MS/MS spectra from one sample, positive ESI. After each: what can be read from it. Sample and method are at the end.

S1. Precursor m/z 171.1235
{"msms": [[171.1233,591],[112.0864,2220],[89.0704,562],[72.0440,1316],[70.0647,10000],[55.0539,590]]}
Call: Ion C7H15N4O+, likely [M+H]+ of C7H14N4O; structure open. Retention time: 4.9 min. Collision energy 35.
Ranked candidates for C7H14N4O [M+H]+: CC(=O)NC1CCCN1C(=N)N (in silico) 0.14; CC(=O)NCCC1CN=C(N)N1 0.06; CNC(=O)C1CCCN1C(=N)N (in silico) 0.03; N=C(N)N1CCCC1CC(N)=O (in silico) 0.03; something else 0.74
Fragment ions: 171.1233: precursor; 112.0864: C5H10N3+; 89.0704: C3H9N2O+; 72.0440: C3H6NO+; 70.0647: C4H8N+; 55.0539: C4H7+

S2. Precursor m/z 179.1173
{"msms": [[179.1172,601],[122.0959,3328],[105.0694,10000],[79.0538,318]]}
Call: The ion is C10H15N2O+. Retention time: 5.1 min. Collision energy 35.
Fragment ions: 179.1172: precursor; 122.0959: C8H12N+; 105.0694: C8H9+

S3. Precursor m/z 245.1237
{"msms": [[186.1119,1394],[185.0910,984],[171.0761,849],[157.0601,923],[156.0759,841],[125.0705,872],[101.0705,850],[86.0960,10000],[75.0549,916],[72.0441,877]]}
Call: Ion C9H17N4O4+, likely [M+H]+ of C9H16N4O4; structure open. Likely class: Carboxylic acids and derivatives. Retention time: 4.9 min. Collision energy 35.
Fragment ions: 185.0910: C8H13N2O3+; 171.0761: C7H11N2O3+; 157.0601: C6H9N2O3+; 156.0759: C6H10N3O2+; 125.0705: C6H9N2O+; 101.0705: C4H9N2O+; 86.0960: C5H12N+; 75.0549: C2H7N2O+; 72.0441: C3H6NO+

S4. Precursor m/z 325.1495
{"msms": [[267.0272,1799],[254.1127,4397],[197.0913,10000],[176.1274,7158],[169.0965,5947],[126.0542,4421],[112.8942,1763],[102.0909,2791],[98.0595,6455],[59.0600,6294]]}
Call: The ion is C14H21N4O5+. Retention time: 5.1 min. Collision energy 35.
Fragment ions: 254.1127: C11H16N3O4+; 197.0913: C9H13N2O3+; 176.1274: C8H18NO3+; 169.0965: C8H13N2O2+; 126.0542: C6H8NO2+; 102.0909: C5H12NO+; 98.0595: C5H8NO+; 59.0600: C2H7N2+

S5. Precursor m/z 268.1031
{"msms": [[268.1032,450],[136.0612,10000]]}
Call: The ion is C10H14N5O4+. Retention time: 5.5 min. Collision energy 35.
Ranked candidates for C10H13N5O4 [M+H]+: Adenosine, Nc1ncnc2c1ncn2C1OC(CO)C(O)C1O 0.26; 2-(hydroxymethyl)-5-(2-imino-1H-purin-9-yl)oxolane-3,4-diol, N=c1nc2c(c[nH]1)ncn2C1OC(CO)C(O)C1O 0.07; 2-(6-aminopurin-9-yl)-5-methoxyoxolane-3,4-diol, COC1OC(n2cnc3c(N)ncnc32)C(O)C1O 0.05; something else 0.62
Fragment ions: 268.1032: precursor; 136.0612: C5H6N5+

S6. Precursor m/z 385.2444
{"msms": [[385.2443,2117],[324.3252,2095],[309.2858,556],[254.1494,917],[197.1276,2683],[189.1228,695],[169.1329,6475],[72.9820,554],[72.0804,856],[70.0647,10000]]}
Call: Ion C18H33N4O5+, likely [M+H]+ of C18H32N4O5; structure open. Likely class: Polypeptides. Retention time: 7.4 min. Collision energy 35.
Fragment ions: 385.2443: precursor; 254.1494: C12H20N3O3+; 197.1276: C10H17N2O2+; 189.1228: C8H17N2O3+; 169.1329: C9H17N2O+; 72.0804: C4H10N+; 70.0647: C4H8N+

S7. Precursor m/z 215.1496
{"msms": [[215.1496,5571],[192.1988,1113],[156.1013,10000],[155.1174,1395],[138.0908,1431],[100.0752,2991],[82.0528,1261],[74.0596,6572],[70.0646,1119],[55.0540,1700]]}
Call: Ion C9H19N4O2+, likely [M+H]+ of C9H18N4O2; structure open. Retention time: 6.6 min. Collision energy 35.
Fragment ions: 215.1496: precursor; 156.1013: C8H14NO2+; 155.1174: C8H15N2O+; 138.0908: C8H12NO+; 100.0752: C5H10NO+; 74.0596: C3H8NO+; 70.0646: C4H8N+; 55.0540: C4H7+

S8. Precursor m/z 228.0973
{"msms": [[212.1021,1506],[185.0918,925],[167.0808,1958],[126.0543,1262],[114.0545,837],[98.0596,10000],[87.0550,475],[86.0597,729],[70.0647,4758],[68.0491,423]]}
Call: The ion is C9H14N3O4+. Retention time: 4.9 min. Collision energy 35.
Fragment ions: 185.0918: C8H13N2O3+; 167.0808: C8H11N2O2+; 126.0543: C6H8NO2+; 114.0545: C5H8NO2+; 98.0596: C5H8NO+; 87.0550: C3H7N2O+; 86.0597: C4H8NO+; 70.0647: C4H8N+; 68.0491: C4H6N+

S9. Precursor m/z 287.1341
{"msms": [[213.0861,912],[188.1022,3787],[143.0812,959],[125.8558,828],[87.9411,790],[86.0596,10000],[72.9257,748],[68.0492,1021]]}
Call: Ion C11H19N4O5+, likely [M+H]+ of C11H18N4O5; structure open. Likely class: Carboxylic acids and derivatives. Retention time: 7.5 min. Collision energy 35.
Ranked candidates for C11H18N4O5 [M+H]+: CC(=O)NCC(=O)N1CC(O)CC1C(=O)NCC(N)=O (in silico) 0.15; something else 0.85
Fragment ions: 213.0861: C9H13N2O4+; 188.1022: C7H14N3O3+; 143.0812: C6H11N2O2+; 86.0596: C4H8NO+; 68.0492: C4H6N+

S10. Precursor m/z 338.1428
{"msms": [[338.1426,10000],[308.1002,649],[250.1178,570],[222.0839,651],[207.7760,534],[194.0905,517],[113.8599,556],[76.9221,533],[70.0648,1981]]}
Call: The ion is C12H21N5NaO5+. Another ion of the same compound would help confirm this. Retention time: 5.5 min. Collision energy 35.
Fragment ions: 338.1426: precursor; 250.1178: C12H16N3O3+; 222.0839: C8H13N3NaO3+; 70.0648: C4H8N+

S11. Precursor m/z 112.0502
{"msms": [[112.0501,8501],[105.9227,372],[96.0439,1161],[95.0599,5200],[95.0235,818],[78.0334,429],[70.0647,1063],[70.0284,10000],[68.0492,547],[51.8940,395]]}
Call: Ion C4H6N3O+, likely [M+H]+ of C4H5N3O; structure open. Likely class: Diazines. Retention time: 5.2 min. Collision energy 35.
Ranked candidates for C4H5N3O [M+H]+: Isocytosine, Nc1nc(=O)cc[nH]1 0.44; 4-amino-5H-pyrimidin-2-one, NC1=NC(=O)N=CC1 0.06; something else 0.50
Fragment ions: 112.0501: precursor; 95.0235: C4H3N2O+; 70.0284: C3H4NO+

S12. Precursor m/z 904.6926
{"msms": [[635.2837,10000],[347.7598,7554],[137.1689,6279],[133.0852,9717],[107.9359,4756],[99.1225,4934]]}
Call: Unassigned. Retention time: 5.5 min. Collision energy 35.

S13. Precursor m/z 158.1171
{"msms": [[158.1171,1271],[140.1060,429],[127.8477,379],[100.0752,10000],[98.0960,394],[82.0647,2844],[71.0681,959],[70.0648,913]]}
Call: Ion C8H16NO2+, likely [M+H]+ of C8H15NO2; structure open. Retention time: 5.8 min. Collision energy 35.
Fragment ions: 158.1171: precursor; 140.1060: C8H14NO+; 100.0752: C5H10NO+; 82.0647: C5H8N+; 70.0648: C4H8N+

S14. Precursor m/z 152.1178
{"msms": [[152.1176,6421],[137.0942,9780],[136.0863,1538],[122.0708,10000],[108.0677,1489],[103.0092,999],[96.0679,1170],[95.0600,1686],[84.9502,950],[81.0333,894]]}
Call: Ion C8H14N3+, likely [M+H]+ of C8H13N3; structure open. Retention time: 7.2 min. Collision energy 35.
Fragment ions: 152.1176: precursor; 137.0942: C7H11N3+•; 136.0863: C7H10N3+; 122.0708: C6H8N3+; 108.0677: C6H8N2+•; 95.0600: C5H7N2+

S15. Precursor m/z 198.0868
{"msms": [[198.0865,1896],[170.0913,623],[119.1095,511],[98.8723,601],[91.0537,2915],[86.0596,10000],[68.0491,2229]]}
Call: The ion is C8H12N3O3+. Retention time: 6.7 min. Collision energy 35.
Fragment ions: 198.0865: precursor; 170.0913: C7H12N3O2+; 91.0537: C7H7+; 86.0596: C4H8NO+; 68.0491: C4H6N+

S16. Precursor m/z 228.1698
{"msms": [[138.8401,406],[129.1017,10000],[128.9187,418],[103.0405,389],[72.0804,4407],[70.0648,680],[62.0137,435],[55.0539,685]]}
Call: Ion C11H22N3O2+, likely [M+H]+ of C11H21N3O2; structure open. Likely class: Carboxylic acids and derivatives. Retention time: 6.6 min. Collision energy 35.
Fragment ions: 129.1017: C6H13N2O+; 72.0804: C4H10N+; 70.0648: C4H8N+; 55.0539: C4H7+

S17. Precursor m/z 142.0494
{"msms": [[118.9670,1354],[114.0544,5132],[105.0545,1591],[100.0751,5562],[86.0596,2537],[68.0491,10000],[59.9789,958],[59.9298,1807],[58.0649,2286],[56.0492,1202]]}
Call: The ion is C6H8NO3+. Retention time: 6.7 min. Collision energy 35.
Fragment ions: 114.0544: C5H8NO2+; 86.0596: C4H8NO+; 68.0491: C4H6N+; 58.0649: C3H8N+; 56.0492: C3H6N+

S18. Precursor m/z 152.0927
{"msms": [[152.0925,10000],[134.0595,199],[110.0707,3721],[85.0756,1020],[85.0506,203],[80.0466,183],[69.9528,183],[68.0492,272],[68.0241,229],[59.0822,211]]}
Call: Ion C6H10N5+, likely [M+H]+ of C6H9N5; structure open. Retention time: 6.5 min. Collision energy 35.
Ranked candidates for C6H9N5 [M+H]+: 6-cyclopropyl-1,3,5-triazine-2,4-diamine, Nc1nc(N)nc(C2CC2)n1 0.07; 6-prop-1-en-2-yl-1,3,5-triazine-2,4-diamine, C=C(C)c1nc(N)nc(N)n1 0.06; N=c1nc(N)nc2n1CCC2 (in silico) 0.03; something else 0.84
Fragment ions: 152.0925: precursor; 110.0707: C5H8N3+; 85.0756: C4H9N2+; 68.0492: C4H6N+

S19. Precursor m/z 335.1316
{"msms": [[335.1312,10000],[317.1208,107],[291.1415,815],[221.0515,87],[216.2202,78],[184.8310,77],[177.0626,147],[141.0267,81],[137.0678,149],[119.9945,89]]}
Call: Ion C13H20N4NaO5+, likely [M+Na]+ of C13H20N4O5; structure open. Retention time: 5.9 min. Collision energy 35.
Fragment ions: 335.1312: precursor; 317.1208: C13H18N4NaO4+; 291.1415: C12H20N4NaO3+; 221.0515: C8H10N2NaO4+; 177.0626: C7H10N2NaO2+; 141.0267: C3H6N2NaO3+; 137.0678: C5H10N2NaO+

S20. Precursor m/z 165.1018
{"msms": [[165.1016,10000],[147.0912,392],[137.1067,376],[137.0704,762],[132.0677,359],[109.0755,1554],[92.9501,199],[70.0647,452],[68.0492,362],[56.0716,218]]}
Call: Ion C9H13N2O+, likely [M+H]+ of C9H12N2O; structure open. Retention time: 6.3 min. Collision energy 35.
Fragment ions: 165.1016: precursor; 147.0912: C9H11N2+; 137.1067: C8H13N2+; 137.0704: C7H9N2O+; 132.0677: C8H8N2+•; 109.0755: C6H9N2+; 70.0647: C4H8N+; 68.0492: C4H6N+

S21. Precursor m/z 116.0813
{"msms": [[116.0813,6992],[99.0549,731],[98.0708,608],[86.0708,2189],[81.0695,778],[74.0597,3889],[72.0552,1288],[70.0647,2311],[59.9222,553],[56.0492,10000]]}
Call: Ion C4H10N3O+, likely [M+H]+ of C4H9N3O; structure open. Retention time: 5.9 min. Collision energy 35.
Fragment ions: 116.0813: precursor; 99.0549: C4H7N2O+; 98.0708: C4H8N3+; 86.0708: C3H8N3+; 74.0597: C3H8NO+; 56.0492: C3H6N+

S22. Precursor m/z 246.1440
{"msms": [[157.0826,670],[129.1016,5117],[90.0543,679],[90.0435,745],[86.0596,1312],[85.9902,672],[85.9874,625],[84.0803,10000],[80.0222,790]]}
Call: The ion is C10H20N3O4+. Retention time: 7.9 min. Collision energy 35.
Fragment ions: 129.1016: C6H13N2O+; 90.0543: C3H8NO2+; 86.0596: C4H8NO+; 85.9874: C2NO3+; 84.0803: C5H10N+

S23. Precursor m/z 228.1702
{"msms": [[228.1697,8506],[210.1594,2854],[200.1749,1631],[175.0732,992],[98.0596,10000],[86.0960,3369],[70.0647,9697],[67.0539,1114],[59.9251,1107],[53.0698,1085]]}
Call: Ion C11H22N3O2+, likely [M+H]+ of C11H21N3O2; structure open. Likely class: Carboxylic acids and derivatives. Retention time: 8.0 min. Collision energy 35.
Ranked candidates for C11H21N3O2 [M+H]+: NCCCCCNC(=O)C1CCCN1C=O (in silico) 0.20; something else 0.80
Fragment ions: 228.1697: precursor; 210.1594: C11H20N3O+; 200.1749: C10H22N3O+; 98.0596: C5H8NO+; 86.0960: C5H12N+; 70.0647: C4H8N+; 67.0539: C5H7+

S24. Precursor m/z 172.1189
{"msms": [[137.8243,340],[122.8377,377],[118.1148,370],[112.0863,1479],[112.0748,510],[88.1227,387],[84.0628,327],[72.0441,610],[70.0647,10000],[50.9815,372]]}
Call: The ion is C6H14N5O+. Retention time: 6.8 min. Collision energy 35.
Ranked candidates for C6H13N5O [M+H]+: Moroxydine, N=C(N=C(N)N)N1CCOCC1 0.19; something else 0.81
Fragment ions: 112.0863: C5H10N3+; 72.0441: C3H6NO+; 70.0647: C4H8N+

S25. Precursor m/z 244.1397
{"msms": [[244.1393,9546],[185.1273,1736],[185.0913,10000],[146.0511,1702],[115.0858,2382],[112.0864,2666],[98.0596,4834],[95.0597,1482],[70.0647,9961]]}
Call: The ion is C9H18N5O3+. Retention time: 7.5 min. Collision energy 35.
Ranked candidates for C9H14N4O3 [M+NH4]+: Carnosine, NCCC(=O)NC(Cc1cnc[nH]1)C(=O)O 0.20; something else 0.80
Fragment ions: 244.1393: precursor; 185.0913: C8H13N2O3+; 115.0858: C5H11N2O+; 112.0864: C5H10N3+; 98.0596: C5H8NO+; 95.0597: C5H7N2+; 70.0647: C4H8N+

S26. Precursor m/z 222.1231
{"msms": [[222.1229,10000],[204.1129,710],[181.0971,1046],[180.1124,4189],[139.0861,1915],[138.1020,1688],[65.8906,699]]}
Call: Ion C11H16N3O2+, likely [M+H]+ of C11H15N3O2; structure open. Retention time: 5.2 min. Collision energy 35.
Ranked candidates for C11H15N3O2 [M+H]+: N-(5-acetamido-2,6-dimethyl-3-pyridinyl)acetamide, CC(=O)Nc1cc(NC(C)=O)c(C)nc1C 0.05; N-[[6-(acetamidomethyl)-2-pyridinyl]methyl]acetamide, CC(=O)NCc1cccc(CNC(C)=O)n1 0.04; N-(6-acetamido-4-ethyl-2-pyridinyl)acetamide, CCc1cc(NC(C)=O)nc(NC(C)=O)c1 0.03; something else 0.88
Fragment ions: 222.1229: precursor; 204.1129: C11H14N3O+; 181.0971: C9H13N2O2+; 180.1124: C9H14N3O+; 139.0861: C7H11N2O+; 138.1020: C7H12N3+

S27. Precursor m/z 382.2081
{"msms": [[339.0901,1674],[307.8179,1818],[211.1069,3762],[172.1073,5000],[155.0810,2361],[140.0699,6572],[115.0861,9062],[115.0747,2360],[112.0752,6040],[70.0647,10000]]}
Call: Ion C17H28N5O5+, likely [M+H]+ of C17H27N5O5; structure open. Likely class: Polypeptides. Retention time: 5.8 min. Collision energy 35.
Ranked candidates for C17H27N5O5 [M+H]+: CC(=O)N1CCCC1C(=O)NC(C)C(=O)NCC(=O)N1CCCC1C(N)=O (in silico) 0.19; something else 0.81
Fragment ions: 211.1069: C10H15N2O3+; 172.1073: C7H14N3O2+; 155.0810: C7H11N2O2+; 140.0699: C7H10NO2+; 115.0861: C5H11N2O+; 115.0747: C6H11O2+; 112.0752: C6H10NO+; 70.0647: C4H8N+

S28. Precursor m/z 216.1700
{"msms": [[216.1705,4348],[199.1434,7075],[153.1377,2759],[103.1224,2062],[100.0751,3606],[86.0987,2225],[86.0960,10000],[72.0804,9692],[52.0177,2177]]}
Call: Ion C10H22N3O2+, likely [M+H]+ of C10H21N3O2; structure open. Likely class: Carboxylic acids and derivatives. Retention time: 8.0 min. Collision energy 35.
Fragment ions: 216.1705: precursor; 199.1434: C10H19N2O2+; 153.1377: C9H17N2+; 103.1224: C5H15N2+; 100.0751: C5H10NO+; 86.0960: C5H12N+; 72.0804: C4H10N+; 52.0177: C3H2N+

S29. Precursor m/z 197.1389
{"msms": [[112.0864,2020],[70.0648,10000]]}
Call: The ion is C9H17N4O+. Retention time: 7.1 min. Collision energy 35.
Fragment ions: 112.0864: C5H10N3+; 70.0648: C4H8N+

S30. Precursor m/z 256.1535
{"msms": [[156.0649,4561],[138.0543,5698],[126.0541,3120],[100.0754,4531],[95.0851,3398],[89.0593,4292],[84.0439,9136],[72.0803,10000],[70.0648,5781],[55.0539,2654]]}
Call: Best ion formula, uncertain: C13H22NO4+. Retention time: 4.9 min. Collision energy 35.
Fragment ions: 156.0649: C7H10NO3+; 138.0543: C7H8NO2+; 126.0541: C6H8NO2+; 100.0754: C5H10NO+; 95.0851: C7H11+; 89.0593: C4H9O2+; 84.0439: C4H6NO+; 72.0803: C4H10N+; 70.0648: C4H8N+; 55.0539: C4H7+

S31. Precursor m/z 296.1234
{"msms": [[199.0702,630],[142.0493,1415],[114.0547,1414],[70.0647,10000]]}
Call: The ion is C13H18N3O5+. Retention time: 7.7 min. Collision energy 35.
Fragment ions: 199.0702: C8H11N2O4+; 142.0493: C6H8NO3+; 114.0547: C5H8NO2+; 70.0647: C4H8N+

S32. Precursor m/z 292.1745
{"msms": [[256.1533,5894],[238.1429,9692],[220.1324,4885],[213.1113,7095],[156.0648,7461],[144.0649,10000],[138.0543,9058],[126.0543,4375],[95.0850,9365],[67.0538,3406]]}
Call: The ion is C13H26NO6+. Likely class: Organooxygen compounds. Retention time: 4.9 min. Collision energy 35.
Fragment ions: 256.1533: C13H22NO4+; 238.1429: C13H20NO3+; 220.1324: C13H18NO2+; 213.1113: C11H17O4+; 156.0648: C7H10NO3+; 144.0649: C6H10NO3+; 138.0543: C7H8NO2+; 126.0543: C6H8NO2+; 95.0850: C7H11+; 67.0538: C5H7+

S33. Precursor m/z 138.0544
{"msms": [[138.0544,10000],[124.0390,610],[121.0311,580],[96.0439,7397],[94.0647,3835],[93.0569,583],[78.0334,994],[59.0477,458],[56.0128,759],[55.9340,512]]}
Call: Putatively Homarine (C7H7NO2, [M+H]+): C[n+]1ccccc1C(=O)[O-] No standard was run, so an isomer is possible. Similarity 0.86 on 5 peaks. Retention time: 7.1 min. Collision energy 35.
Fragment ions: 138.0544: precursor; 124.0390: C6H6NO2+; 96.0439: C5H6NO+; 94.0647: C6H8N+; 78.0334: C5H4N+

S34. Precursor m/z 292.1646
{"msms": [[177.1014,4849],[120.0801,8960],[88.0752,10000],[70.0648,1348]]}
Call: Ion C15H22N3O3+, likely [M+H]+ of C15H21N3O3; structure open. Likely class: Carboxylic acids and derivatives. Retention time: 7.9 min. Collision energy 35.
Ranked candidates for C15H21N3O3 [M+H]+: NCC(=O)NC(Cc1ccccc1)C(=O)N1CCOCC1 (in silico) 0.15; NCC(=O)NC(Cc1ccccc1)C(=O)N1CCC(O)C1 (in silico) 0.08; something else 0.77
Fragment ions: 177.1014: C10H13N2O+; 120.0801: C8H10N+; 88.0752: C4H10NO+; 70.0648: C4H8N+

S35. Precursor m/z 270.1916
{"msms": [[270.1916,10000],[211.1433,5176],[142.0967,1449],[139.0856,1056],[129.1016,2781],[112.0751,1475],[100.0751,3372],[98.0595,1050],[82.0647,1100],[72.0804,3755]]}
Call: Ion C12H24N5O2+, likely [M+H]+ of C12H23N5O2; structure open. Likely class: Carboxylic acids and derivatives. Retention time: 7.5 min. Collision energy 35.
Ranked candidates for C12H23N5O2 [M+H]+: NC(N)=NCCCCC(=O)NCC(=O)N1CCCC1 (in silico) 0.13; something else 0.87
Fragment ions: 270.1916: precursor; 211.1433: C11H19N2O2+; 142.0967: C6H12N3O+; 139.0856: C7H11N2O+; 129.1016: C6H13N2O+; 112.0751: C6H10NO+; 100.0751: C5H10NO+; 98.0595: C5H8NO+; 82.0647: C5H8N+; 72.0804: C4H10N+

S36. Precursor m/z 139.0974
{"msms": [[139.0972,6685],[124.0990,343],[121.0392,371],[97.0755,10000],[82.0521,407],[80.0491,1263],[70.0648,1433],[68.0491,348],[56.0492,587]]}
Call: Ion C6H11N4+, likely [M+H]+ of C6H10N4; structure open. Retention time: 6.7 min. Collision energy 35.
Ranked candidates for C6H10N4 [M+H]+: 3,5-dimethylpyrazole-1-carboximidamide, Cc1cc(C)n(C(=N)N)n1 0.10; 1,7-dimethyl-3H-1,3,5-triazepin-2-imine, CC1=CN=CNC(=N)N1C 0.04; something else 0.86
Fragment ions: 139.0972: precursor; 97.0755: C5H9N2+; 80.0491: C5H6N+; 70.0648: C4H8N+; 56.0492: C3H6N+

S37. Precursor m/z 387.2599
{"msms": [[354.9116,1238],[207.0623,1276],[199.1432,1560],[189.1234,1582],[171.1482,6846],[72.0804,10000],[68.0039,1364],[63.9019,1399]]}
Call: Ion C18H35N4O5+, likely [M+H]+ of C18H34N4O5; structure open. Retention time: 7.5 min. Collision energy 35.
Ranked candidates for C18H34N4O5 [M+H]+: CC(NC(=O)C(NC(=O)C(NC(=O)C(N)C(C)C)C(C)C)C(C)C)C(=O)O (in silico) 0.14; something else 0.86
Fragment ions: 207.0623: C9H9N3O3+•; 199.1432: C10H19N2O2+; 189.1234: C8H17N2O3+; 171.1482: C9H19N2O+; 72.0804: C4H10N+

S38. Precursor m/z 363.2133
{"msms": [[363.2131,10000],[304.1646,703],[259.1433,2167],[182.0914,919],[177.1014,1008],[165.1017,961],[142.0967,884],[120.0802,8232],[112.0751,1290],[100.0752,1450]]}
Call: Ion C17H27N6O3+, likely [M+H]+ of C17H26N6O3; structure open. Retention time: 7.6 min. Collision energy 35.
Ranked candidates for C17H26N6O3 [M+H]+: NC(=O)C(Cc1ccccc1)NC(=O)CNC(=O)CCCCN=C(N)N (in silico) 0.20; something else 0.80
Fragment ions: 363.2131: precursor; 304.1646: C16H22N3O3+; 259.1433: C15H19N2O2+; 182.0914: C8H12N3O2+; 177.1014: C10H13N2O+; 165.1017: C9H13N2O+; 142.0967: C6H12N3O+; 120.0802: C8H10N+; 112.0751: C6H10NO+; 100.0752: C5H10NO+

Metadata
Organism or sample type: Homo sapiens
Instrument: Obitrap ID-X Tribrid
Study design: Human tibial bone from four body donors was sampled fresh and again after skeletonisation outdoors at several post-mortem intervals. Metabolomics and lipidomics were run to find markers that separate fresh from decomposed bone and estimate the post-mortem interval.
Time: 834 days post-mortem
Clinical group: deceased body donor
Decomposition stage: Skeletonised
Method: HILIC, positive ESI, metabolomics
Material: tibial bone
Project: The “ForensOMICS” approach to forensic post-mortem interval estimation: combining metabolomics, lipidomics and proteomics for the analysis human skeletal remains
